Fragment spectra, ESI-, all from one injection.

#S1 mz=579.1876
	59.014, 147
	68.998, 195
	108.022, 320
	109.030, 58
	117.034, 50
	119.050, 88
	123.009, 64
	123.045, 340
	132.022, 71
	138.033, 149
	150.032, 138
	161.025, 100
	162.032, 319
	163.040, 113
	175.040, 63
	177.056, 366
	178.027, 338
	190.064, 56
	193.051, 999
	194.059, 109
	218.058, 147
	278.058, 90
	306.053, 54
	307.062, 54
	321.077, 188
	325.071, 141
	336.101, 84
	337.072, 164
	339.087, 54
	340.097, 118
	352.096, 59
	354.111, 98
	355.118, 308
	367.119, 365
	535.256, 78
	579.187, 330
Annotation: Likely formula C31H32O11 ([M-H]-, ion C31H31O11-). Collision energy 27.5.
Fragment ions: m/z 59.014 C2H3O2-; m/z 68.998 C3HO2-; m/z 108.022 C6H4O2-•; m/z 109.030 C6H5O2-; m/z 117.034 C8H5O-; m/z 119.050 C8H7O-; m/z 123.045 C7H7O2-; m/z 138.033 C7H6O3-•; m/z 150.032 C8H6O3-•; m/z 161.025 C9H5O3-; m/z 162.032 C9H6O3-•; m/z 163.040 C9H7O3-; m/z 175.040 C10H7O3-; m/z 177.056 C10H9O3-; m/z 178.027 C9H6O4-•; m/z 193.051 C10H9O4-; m/z 194.059 C10H10O4-•; m/z 218.058 C12H10O4-•; m/z 307.062 C18H11O5-; m/z 321.077 C19H13O5-; m/z 337.072 C19H13O6-; m/z 339.087 C19H15O6-; m/z 340.097 C19H16O6-•; m/z 355.118 C20H19O6-; m/z 367.119 C21H19O6-; m/z 579.187 precursor
Chance of each structure for C31H32O11 [M-H]-: COc1cc(C(=O)C(CO)Oc2c(OC)cc(C3Oc4c(OC)cc(C=CC=O)cc4C3CO)cc2OC)ccc1O (in silico) 21%; something else 79%

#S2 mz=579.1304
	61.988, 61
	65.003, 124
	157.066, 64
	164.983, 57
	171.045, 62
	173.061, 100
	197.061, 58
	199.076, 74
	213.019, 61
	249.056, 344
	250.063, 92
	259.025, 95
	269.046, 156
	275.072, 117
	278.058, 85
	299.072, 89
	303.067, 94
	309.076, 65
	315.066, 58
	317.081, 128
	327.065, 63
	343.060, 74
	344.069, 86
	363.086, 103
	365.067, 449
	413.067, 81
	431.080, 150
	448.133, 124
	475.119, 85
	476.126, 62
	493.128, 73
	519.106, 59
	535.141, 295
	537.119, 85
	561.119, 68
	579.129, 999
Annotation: Composition C33H23O10-; not identified further. Collision energy 27.5.
Fragment ions: m/z 65.003 C4HO-; m/z 157.066 C11H9O-; m/z 171.045 C11H7O2-; m/z 173.061 C11H9O2-; m/z 197.061 C13H9O2-; m/z 199.076 C13H11O2-; m/z 249.056 C16H9O3-; m/z 250.063 C16H10O3-•; m/z 259.025 C13H7O6-; m/z 269.046 C15H9O5-; m/z 275.072 C18H11O3-; m/z 278.058 C17H10O4-•; m/z 299.072 C20H11O3-; m/z 303.067 C19H11O4-; m/z 309.076 C18H13O5-; m/z 315.066 C20H11O4-; m/z 317.081 C20H13O4-; m/z 344.069 C21H12O5-•; m/z 365.067 C20H13O7-; m/z 413.067 C24H13O7-; m/z 448.133 C29H20O5-•; m/z 475.119 C30H19O6-; m/z 476.126 C30H20O6-•; m/z 535.141 C32H23O8- loss of CO2; m/z 537.119 C31H21O9- loss of C2H2O; m/z 561.119 C33H21O9- loss of H2O; m/z 579.129 precursor

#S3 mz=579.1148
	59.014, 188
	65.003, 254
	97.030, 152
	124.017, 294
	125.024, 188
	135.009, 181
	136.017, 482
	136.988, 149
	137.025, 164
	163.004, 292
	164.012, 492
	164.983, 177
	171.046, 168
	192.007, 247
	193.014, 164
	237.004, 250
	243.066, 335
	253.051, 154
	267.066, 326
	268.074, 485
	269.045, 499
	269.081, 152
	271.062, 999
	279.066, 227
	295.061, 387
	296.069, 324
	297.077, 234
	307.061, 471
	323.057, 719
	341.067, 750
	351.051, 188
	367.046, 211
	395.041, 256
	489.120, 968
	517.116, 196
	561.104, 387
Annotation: Best ion formula, uncertain: C29H23O13-. Collision energy 27.5.
Fragment ions: m/z 59.014 C2H3O2-; m/z 65.003 C4HO-; m/z 97.030 C5H5O2-; m/z 124.017 C6H4O3-•; m/z 125.024 C6H5O3-; m/z 136.017 C7H4O3-•; m/z 137.025 C7H5O3-; m/z 171.046 C11H7O2-; m/z 193.014 C9H5O5-; m/z 243.066 C14H11O4-; m/z 253.051 C15H9O4-; m/z 267.066 C16H11O4-; m/z 268.074 C16H12O4-•; m/z 269.045 C15H9O5-; m/z 271.062 C15H11O5-; m/z 279.066 C17H11O4-; m/z 295.061 C17H11O5-; m/z 296.069 C17H12O5-•; m/z 297.077 C17H13O5-; m/z 307.061 C18H11O5-; m/z 323.057 C18H11O6-; m/z 341.067 C18H13O7-; m/z 351.051 C19H11O7-; m/z 367.046 C19H11O8-; m/z 395.041 C20H11O9-; m/z 489.120 C27H21O9- loss of C2H2O4; m/z 517.116 C28H21O10- loss of CH2O3; m/z 561.104 C29H21O12- loss of H2O

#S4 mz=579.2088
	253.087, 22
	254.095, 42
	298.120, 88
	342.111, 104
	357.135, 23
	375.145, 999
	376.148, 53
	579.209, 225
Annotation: Likely formula C28H36O13 ([M-H]-, ion C28H35O13-). Collision energy 27.5.
Fragment ions: m/z 342.111 C19H18O6-•; m/z 375.145 C20H23O7-; m/z 579.209 precursor

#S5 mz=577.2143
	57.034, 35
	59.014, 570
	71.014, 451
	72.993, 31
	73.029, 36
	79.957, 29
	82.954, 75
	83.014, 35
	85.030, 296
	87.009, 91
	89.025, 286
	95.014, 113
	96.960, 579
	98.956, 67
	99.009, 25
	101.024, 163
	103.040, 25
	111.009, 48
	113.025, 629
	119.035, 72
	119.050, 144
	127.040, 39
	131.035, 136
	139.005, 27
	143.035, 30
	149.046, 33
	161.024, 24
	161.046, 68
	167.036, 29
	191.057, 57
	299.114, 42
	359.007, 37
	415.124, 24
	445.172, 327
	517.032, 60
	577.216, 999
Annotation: Composition C25H37O15-; not identified further. Collision energy 27.5.
Fragment ions: m/z 57.034 C3H5O-; m/z 59.014 C2H3O2-; m/z 71.014 C3H3O2-; m/z 72.993 C2HO3-; m/z 73.029 C3H5O2-; m/z 83.014 C4H3O2-; m/z 85.030 C4H5O2-; m/z 87.009 C3H3O3-; m/z 89.025 C3H5O3-; m/z 95.014 C5H3O2-; m/z 101.024 C4H5O3-; m/z 111.009 C5H3O3-; m/z 113.025 C5H5O3-; m/z 119.035 C4H7O4-; m/z 119.050 C8H7O-; m/z 127.040 C6H7O3-; m/z 131.035 C5H7O4-; m/z 143.035 C6H7O4-; m/z 149.046 C5H9O5-; m/z 161.046 C6H9O5-; m/z 167.036 C8H7O4-; m/z 191.057 C7H11O6-; m/z 299.114 C14H19O7-; m/z 445.172 C20H29O11-; m/z 577.216 precursor

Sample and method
Species named by the depositors: Scutellaria barbata
Instrument: Q Exactive
Data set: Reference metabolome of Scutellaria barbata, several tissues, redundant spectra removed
